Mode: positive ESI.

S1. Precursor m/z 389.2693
81.070 (197, C6H9+), 155.086 (124, C12H11+), 159.116 (89, C12H15+), 199.153 (108), 213.162 (158), 243.143 (236), 245.155 (189, C16H21O2+), 259.170 (100, C17H23O2+), 271.167 (93), 297.190 (112), 307.247 (292), 325.253 (207, C23H33O+ (CH2O2 + H2O lost)), 335.238 (253, C24H31O+ (3 H2O lost)), 353.246 (999, C24H33O2+ (2 H2O lost)), 354.252 (278), 371.259 (303, C24H35O3+ (H2O lost)), 372.263 (110), 389.265 (340, precursor)
Assignment: Ion formula C24H37O4+; adduct and structure open. Likely class: Steroids and steroid derivatives. Observed at 4.3 min.
Structure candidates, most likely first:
  3,12-Diketocholanic acid, CC(CCC(=O)O)C1CCC2C3CCC4CC(=O)CCC4(C)C3CC(=O)C12C as [M+H]+: 0.24
  3beta,7alpha,12alpha-Trihydroxychol-5-en-24-oic Acid, CC(CCC(=O)O)C1CCC2C3C(O)C=C4CC(O)CCC4(C)C3CC(O)C12C as [M+H-H2O]+: 0.04
  9(11),(5beta)-Cholenic acid-3alpha-ol-12-one, CC(CCC(=O)O)C1CCC2C3CCC4CC(O)CCC4(C)C3=CC(=O)C12C as [M+H]+: 0.03
  something else: 0.69

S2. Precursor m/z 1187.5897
111.042 (202), 129.054 (168, C6H9O3+), 201.110 (186), 211.096 (290, C11H15O4+), 219.122 (224, C10H19O5+), 229.110 (826), 230.110 (157, C18H14+•), 247.118 (139, C11H19O6+), 329.160 (195, C16H25O7+), 330.165 (152), 347.172 (999, C16H27O8+), 348.180 (165), 357.161 (216), 427.321 (163, C28H43O3+), 473.337 (186), 475.226 (258, C33H31O3+), 493.230 (850, C22H37O12+), 494.230 (256)
Assignment: Ion formula C58H91O25+; adduct and structure open. Observed at 4.3 min.

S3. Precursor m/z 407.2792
191.107 (53, C12H15O2+), 197.133 (62, C15H17+), 211.150 (45), 213.163 (99, C16H21+), 227.142 (54), 231.175 (48, C16H23O+), 243.139 (184), 307.242 (182, C23H31+), 308.248 (50), 325.257 (54), 335.240 (166), 353.248 (999, C24H33O2+ (3 H2O lost)), 354.250 (212), 371.259 (393, C24H35O3+ (2 H2O lost)), 372.262 (112), 389.270 (562, C24H37O4+ (H2O lost)), 390.276 (104), 407.278 (202, precursor)
Assignment: Level 3: C24H38O5 | [M+H]+ | 3-alpha-7-beta-12-keto or isomer | CC(CCC(=O)O)C1CCC2C3C(O)CC4CC(O)CCC4(C)C3CC(=O)C12C. Class: Lipids and lipid-like molecules > Steroids and steroid derivatives. Observed at 4.3 min.

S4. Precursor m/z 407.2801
171.117 (47, C13H15+), 197.131 (63), 199.147 (52), 213.164 (116, C16H21+), 231.175 (48, C16H23O+), 243.138 (180), 245.154 (50, C16H21O2+), 307.243 (185, C23H31+), 308.246 (48), 325.253 (44, C23H33O+ (CH6O4 lost)), 335.237 (129, C24H31O+ (H8O4 lost)), 353.249 (999, C24H33O2+ (3 H2O lost)), 354.251 (259), 371.259 (475, C24H35O3+ (2 H2O lost)), 372.263 (120), 389.270 (640, C24H37O4+ (H2O lost)), 390.274 (151), 407.279 (222, precursor)
Assignment: Tentative: 3-alpha-7-beta-12-keto (C24H38O5, [M+H]+), CC(CCC(=O)O)C1CCC2C3C(O)CC4CC(O)CCC4(C)C3CC(=O)C12C, or a close isomer. Ambiguous: 7-Ketodeoxycholic acid (CC(CCC(=O)O)C1CCC2C3C(=O)CC4CC(O)CCC4(C)C3CC(O)C12C) fits too. Class: Lipids and lipid-like molecules / Steroids and steroid derivatives. Observed at 4.2 min.

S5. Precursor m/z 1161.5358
111.044 (160, C6H7O2+), 129.053 (160), 147.064 (81), 171.066 (229, C8H11O4+), 189.044 (62), 189.076 (999, C8H13O5+), 225.080 (74), 239.088 (65), 279.116 (80), 317.123 (89, C14H21O8+), 321.115 (84, C20H17O4+), 335.135 (313, C14H23O9+), 365.110 (128, C14H21O11+), 467.180 (90, C37H23+), 473.332 (131), 474.337 (69), 519.328 (71, C37H43O2+), 707.392 (84)
Assignment: Ion formula C55H85O26+; adduct and structure open. Likely class: Prenol lipids. Observed at 4.0 min.
Structure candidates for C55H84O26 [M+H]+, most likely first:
  CC(=O)OC1C(C)OC(OC(=O)C23CCC(C)(C)CC2C2=CCC4C5(C)CC(O)C(OC6OC(C(=O)O)C(O)C(O)C6O)C(C)(C(=O)O)C5CCC4(C)C2(C)CC3O)C(OC2OC(C)C(O)C(O)C2O)C1OC1OCC(O)C(O)C1O: 0.39
  something else: 0.61

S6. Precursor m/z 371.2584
159.117 (97, C12H15+), 161.132 (97, C12H17+), 175.110 (124), 195.131 (74), 197.133 (66, C15H17+), 211.153 (83), 226.163 (67), 239.176 (66), 253.157 (91), 285.191 (83), 325.253 (83, C23H33O+ (CH2O2 lost)), 335.235 (296), 336.243 (157), 341.250 (66, C23H33O2+ (CH2O lost)), 353.249 (999, C24H33O2+ (H2O lost)), 354.250 (261), 355.254 (86), 371.259 (806, precursor)
Assignment: Ion formula C24H35O3+; adduct and structure open. Observed at 3.9 min.

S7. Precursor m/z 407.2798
145.102 (81, C11H13+), 183.117 (48, C14H15+), 197.133 (101, C15H17+), 199.149 (64, C15H19+), 213.162 (123), 231.176 (51, C16H23O+), 243.138 (184), 245.155 (47, C16H21O2+), 307.242 (209, C23H31+), 308.246 (62), 335.239 (174, C24H31O+ (H8O4 lost)), 353.248 (999, C24H33O2+ (3 H2O lost)), 354.251 (277), 371.259 (432, C24H35O3+ (2 H2O lost)), 372.259 (100), 389.269 (575, C24H37O4+ (H2O lost)), 390.275 (119), 407.278 (214, precursor)
Assignment: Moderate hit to 3-alpha-7-beta-12-keto, CC(CCC(=O)O)C1CCC2C3C(O)CC4CC(O)CCC4(C)C3CC(=O)C12C; C24H38O5 as [M+H]+. The formula is firmer than the structure. (Lipids and lipid-like molecules / Steroids and steroid derivatives). Observed at 4.2 min.

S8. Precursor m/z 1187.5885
83.048 (67), 111.044 (155, C6H7O2+), 201.112 (221, C10H17O4+), 211.097 (140, C11H15O4+), 219.122 (240, C10H19O5+), 229.107 (683, C11H17O5+), 247.119 (155, C11H19O6+), 311.147 (96), 329.160 (310, C16H25O7+), 347.172 (999, C16H27O8+), 348.176 (194), 357.155 (144, C17H25O8+), 473.323 (69, C36H41+), 475.216 (246, C22H35O11+), 476.228 (79), 493.230 (893, C22H37O12+), 494.229 (171, C29H34O7+•), 523.198 (127)
Assignment: Ion formula C58H91O25+; adduct and structure open. Likely class: Steroids and steroid derivatives. Observed at 4.4 min.

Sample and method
Source: Homo sapiens
Mass spectrometer: impact
Preparation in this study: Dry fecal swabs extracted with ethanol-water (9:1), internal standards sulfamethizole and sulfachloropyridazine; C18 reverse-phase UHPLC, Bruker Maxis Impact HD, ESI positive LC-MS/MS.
Material: feces
Clinical group: healthy
Extract: ethanol-water (9:1)
Time: day 12
Method: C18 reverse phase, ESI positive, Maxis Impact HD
Dataset: Malawi Legume Study
Keywords: Stool, metabolomics
